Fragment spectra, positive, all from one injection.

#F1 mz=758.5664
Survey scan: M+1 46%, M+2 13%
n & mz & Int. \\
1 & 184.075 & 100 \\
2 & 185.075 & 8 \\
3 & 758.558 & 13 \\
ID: Ion C42H81NO8P+, likely [M+H]+ of C42H80NO8P; structure open. Class: Glycerophospholipids. Eluted at 4.3 min. Energy setting: 20.

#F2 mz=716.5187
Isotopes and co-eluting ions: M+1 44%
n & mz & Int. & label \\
1 & 575.502 & 100 & C37H67O4+ \\
2 & 576.503 & 46 &  \\
3 & 577.509 & 9 &  \\
ID: Level 3: PE 34:2 | C39H74NO8P | [M+H]+. Eluted at 4.3 min. Energy setting: 20.

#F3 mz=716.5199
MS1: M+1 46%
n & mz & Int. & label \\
1 & 109.102 & 4 & C8H13+ \\
2 & 575.501 & 100 & C37H67O4+ \\
3 & 576.506 & 45 &  \\
4 & 577.496 & 14 & C33H70O5P+ \\
ID: Lipid: PE 34:2 (C39H74NO8P, [M+H]+). Sum composition; the individual chains are not resolved. Eluted at 4.3 min. Energy setting: 20.

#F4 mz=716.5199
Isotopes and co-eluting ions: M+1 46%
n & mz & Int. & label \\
1 & 109.104 & 4 &  \\
2 & 575.504 & 100 & C37H67O4+ \\
3 & 576.507 & 43 &  \\
4 & 577.506 & 10 &  \\
ID: Lipid: PE 34:2 (C39H74NO8P, [M+H]+). Sum composition; the individual chains are not resolved. Eluted at 4.3 min. Energy setting: 20.

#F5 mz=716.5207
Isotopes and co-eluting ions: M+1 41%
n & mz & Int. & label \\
1 & 179.145 & 4 &  \\
2 & 306.287 & 6 &  \\
3 & 575.501 & 100 & C37H67O4+ \\
4 & 576.490 & 15 &  \\
5 & 576.513 & 20 & C33H71NO4P+ \\
ID: Lipid: PE 34:2 (C39H74NO8P, [M+H]+). Sum composition; the individual chains are not resolved. Eluted at 4.4 min. Energy setting: 20.

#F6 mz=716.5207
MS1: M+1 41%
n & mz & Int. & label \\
1 & 107.088 & 6 &  \\
2 & 575.507 & 100 & C37H67O4+ \\
3 & 576.508 & 42 &  \\
4 & 576.543 & 7 &  \\
5 & 577.534 & 5 &  \\
ID: phosphatidylethanolamine; PE 34:2; C39H74NO8P; [M+H]+. Only the total of carbons and double bonds is known. Eluted at 4.4 min. Energy setting: 20.

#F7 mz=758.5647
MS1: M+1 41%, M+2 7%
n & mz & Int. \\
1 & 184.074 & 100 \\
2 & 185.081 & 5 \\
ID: [M+H]+ of PC 34:2, C42H80NO8P (rule-based lipid annotation). Only the total of carbons and double bonds is known. Eluted at 4.4 min. Energy setting: 20.

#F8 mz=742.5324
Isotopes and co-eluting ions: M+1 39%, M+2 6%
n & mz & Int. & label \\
1 & 135.109 & 6 &  \\
2 & 601.518 & 100 & C39H69O4+ \\
3 & 602.495 & 8 &  \\
4 & 602.524 & 42 &  \\
5 & 603.525 & 7 &  \\
ID: Fragments are those of a phosphatidylethanolamine. Mass fits PE 36:3, C41H76NO8P, as [M+H]+. Only the total of carbons and double bonds is known. Eluted at 4.4 min. Energy setting: 20.

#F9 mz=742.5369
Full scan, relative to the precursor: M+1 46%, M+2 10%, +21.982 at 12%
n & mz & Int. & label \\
1 & 135.116 & 5 & C10H15+ \\
2 & 601.516 & 100 & C39H69O4+ \\
3 & 602.495 & 8 &  \\
4 & 602.525 & 49 & C35H73NO4P+ \\
5 & 603.521 & 10 &  \\
6 & 742.535 & 6 & C41H77NO8P+ precursor \\
ID: PE 36:3, C41H76NO8P, [M+H]+; phosphatidylethanolamine by its class-specific fragments. Eluted at 4.4 min. Energy setting: 20.

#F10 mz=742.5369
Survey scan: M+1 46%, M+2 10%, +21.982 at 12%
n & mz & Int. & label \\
1 & 601.518 & 100 & C39H69O4+ \\
2 & 602.502 & 13 &  \\
3 & 602.525 & 33 & C35H73NO4P+ \\
4 & 603.514 & 7 &  \\
ID: PE 36:3, C41H76NO8P, [M+H]+; phosphatidylethanolamine by its class-specific fragments. Eluted at 4.4 min. Energy setting: 20.

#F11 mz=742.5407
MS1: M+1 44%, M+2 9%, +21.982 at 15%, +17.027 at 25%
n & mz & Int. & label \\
1 & 162.136 & 5 &  \\
2 & 601.520 & 100 & C39H69O4+ \\
3 & 602.527 & 38 &  \\
4 & 603.195 & 5 &  \\
5 & 603.547 & 5 &  \\
6 & 603.880 & 6 &  \\
ID: phosphatidylethanolamine; PE 36:3; C41H76NO8P; [M+H]+. Sum composition; the individual chains are not resolved. Eluted at 4.4 min. Energy setting: 20.

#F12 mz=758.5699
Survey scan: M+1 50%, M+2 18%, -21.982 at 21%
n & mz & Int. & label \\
1 & 184.075 & 100 &  \\
2 & 185.063 & 5 &  \\
3 & 185.081 & 6 & C9H13O4+ \\
4 & 758.571 & 12 & C42H81NO8P+ precursor \\
ID: PC 34:2, C42H80NO8P, [M+H]+; phosphatidylcholine by its class-specific fragments. Only the total of carbons and double bonds is known. Eluted at 4.4 min. Energy setting: 20.

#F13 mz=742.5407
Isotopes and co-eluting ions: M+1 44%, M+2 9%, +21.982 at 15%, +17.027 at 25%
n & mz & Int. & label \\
1 & 601.519 & 100 & C39H69O4+ \\
2 & 602.502 & 18 &  \\
3 & 602.531 & 27 &  \\
4 & 603.518 & 6 &  \\
ID: PE 36:3, C41H76NO8P, [M+H]+; phosphatidylethanolamine by its class-specific fragments. Sum composition; the individual chains are not resolved. Eluted at 4.4 min. Energy setting: 20.

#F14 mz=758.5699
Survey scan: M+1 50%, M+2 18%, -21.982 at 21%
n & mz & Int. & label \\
1 & 184.074 & 100 & C5H15NO4P+ \\
ID: Ion C42H81NO8P+, likely [M+H]+ of C42H80NO8P; structure open. Class: Glycerophospholipids. Eluted at 4.4 min. Energy setting: 20.

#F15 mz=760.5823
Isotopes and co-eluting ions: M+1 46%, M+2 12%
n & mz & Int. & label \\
1 & 184.074 & 100 & C5H15NO4P+ \\
2 & 185.078 & 5 &  \\
3 & 760.582 & 14 & C42H83NO8P+ precursor \\
ID: Ion C42H83NO8P+, likely [M+H]+ of C42H82NO8P; structure open. Class: Glycerophospholipids. Eluted at 4.4 min. Energy setting: 20.

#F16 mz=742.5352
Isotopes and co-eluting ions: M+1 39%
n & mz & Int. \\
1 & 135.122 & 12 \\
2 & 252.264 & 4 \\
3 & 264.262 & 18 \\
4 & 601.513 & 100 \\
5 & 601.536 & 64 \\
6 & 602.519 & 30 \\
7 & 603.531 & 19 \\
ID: Fragments are those of a phosphatidylethanolamine. Mass fits PE 36:3, C41H76NO8P, as [M+H]+. Sum composition; the individual chains are not resolved. Eluted at 4.5 min. Energy setting: 20.

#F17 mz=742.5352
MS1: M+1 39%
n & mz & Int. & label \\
1 & 105.071 & 5 &  \\
2 & 111.117 & 6 & C8H15+ \\
3 & 122.106 & 4 &  \\
4 & 123.117 & 13 & C9H15+ \\
5 & 135.120 & 4 &  \\
6 & 137.128 & 4 &  \\
7 & 156.154 & 5 &  \\
8 & 189.157 & 6 &  \\
9 & 252.255 & 8 &  \\
10 & 264.269 & 10 & C18H34N+ \\
11 & 265.245 & 4 &  \\
12 & 304.266 & 5 & C20H34NO+ \\
13 & 308.305 & 7 &  \\
14 & 309.310 & 12 &  \\
15 & 320.259 & 9 & C20H34NO2+ \\
16 & 356.056 & 6 &  \\
17 & 506.332 & 5 &  \\
18 & 564.528 & 12 &  \\
19 & 565.521 & 4 & C36H69O4+ \\
20 & 601.167 & 4 &  \\
21 & 601.496 & 48 & C35H70O5P+ \\
22 & 601.520 & 100 & C39H69O4+ \\
23 & 602.519 & 55 &  \\
24 & 602.541 & 38 &  \\
25 & 603.542 & 8 &  \\
26 & 727.581 & 4 &  \\
ID: [M+H]+ of PE 36:3, C41H76NO8P (rule-based lipid annotation). Eluted at 4.5 min. Energy setting: 20.

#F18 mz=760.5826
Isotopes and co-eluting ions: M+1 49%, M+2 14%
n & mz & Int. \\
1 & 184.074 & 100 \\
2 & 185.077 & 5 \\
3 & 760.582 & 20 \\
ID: Ion C42H83NO8P+, likely [M+H]+ of C42H82NO8P; structure open. Class: Glycerophospholipids. Eluted at 4.5 min. Energy setting: 20.

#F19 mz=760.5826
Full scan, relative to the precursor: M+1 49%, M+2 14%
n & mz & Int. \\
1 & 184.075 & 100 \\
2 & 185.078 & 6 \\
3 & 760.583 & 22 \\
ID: Ion C42H83NO8P+, likely [M+H]+ of C42H82NO8P; structure open. Class: Glycerophospholipids. Eluted at 4.5 min. Energy setting: 20.

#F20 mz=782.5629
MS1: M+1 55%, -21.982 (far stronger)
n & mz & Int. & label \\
1 & 146.983 & 25 & C4H4O4P+ \\
2 & 146.995 & 7 &  \\
3 & 184.074 & 100 &  \\
4 & 599.481 & 13 &  \\
5 & 599.506 & 9 &  \\
6 & 600.512 & 5 &  \\
7 & 723.500 & 13 &  \\
8 & 724.478 & 4 &  \\
9 & 724.504 & 7 &  \\
10 & 782.571 & 31 & C42H82NNaO8P+ precursor \\
ID: Ion formula C42H82NNaO8P+; adduct and structure open. Class: Glycerophospholipids. Eluted at 4.5 min. Energy setting: 20.

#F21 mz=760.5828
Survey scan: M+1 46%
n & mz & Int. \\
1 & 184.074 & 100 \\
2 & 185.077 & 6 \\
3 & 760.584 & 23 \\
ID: Ion C42H83NO8P+, likely [M+H]+ of C42H82NO8P; structure open. Class: Glycerophospholipids. Eluted at 4.5 min. Energy setting: 20.

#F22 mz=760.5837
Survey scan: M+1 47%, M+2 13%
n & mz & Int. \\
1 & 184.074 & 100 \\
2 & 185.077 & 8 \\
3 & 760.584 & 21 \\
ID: Ion C42H83NO8P+, likely [M+H]+ of C42H82NO8P; structure open. Class: Glycerophospholipids. Eluted at 4.5 min. Energy setting: 20.

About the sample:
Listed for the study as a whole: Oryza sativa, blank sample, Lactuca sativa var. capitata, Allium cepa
Mass spectrometer: Waters Xevo G2 Q-Tof
This injection: strain: W1185; biomaterial provider: National BioResource Project; organism: Oryza glumipatula
Project: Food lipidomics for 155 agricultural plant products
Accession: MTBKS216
